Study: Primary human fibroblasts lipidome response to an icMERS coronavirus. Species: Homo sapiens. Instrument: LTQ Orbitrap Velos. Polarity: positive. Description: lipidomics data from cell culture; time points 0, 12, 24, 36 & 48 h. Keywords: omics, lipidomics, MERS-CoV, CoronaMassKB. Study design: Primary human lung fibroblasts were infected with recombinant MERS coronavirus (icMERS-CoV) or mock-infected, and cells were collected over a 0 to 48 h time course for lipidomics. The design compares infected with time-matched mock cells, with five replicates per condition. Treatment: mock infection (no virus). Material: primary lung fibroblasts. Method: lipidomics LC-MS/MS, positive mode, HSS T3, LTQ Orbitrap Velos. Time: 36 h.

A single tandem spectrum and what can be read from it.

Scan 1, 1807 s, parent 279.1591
149.024 | 999 (C8H5O3+)
261.259 | 139
201.045 | 105
169.123 | 91 (C10H17O2+)
177.939 | 83
131.859 | 82
145.179 | 76
-> Likely formula C16H22O4 ([M+H]+, ion C16H23O4+). (p = 0.90).
Possible structures for C16H22O4 [M+H]+ (probability): Dibutyl phthalate, CCCCOC(=O)c1ccccc1C(=O)OCCCC: 0.35; Diisobutyl phthalate, CC(C)COC(=O)c1ccccc1C(=O)OCC(C)C: 0.06; Octyl hydrogen phthalate, CCCCCCCCOC(=O)c1ccccc1C(=O)O: 0.06; 2-Methyl butyl propyl phthalate, CCCOC(=O)c1ccccc1C(=O)OCC(C)CC: 0.03; other: 0.50
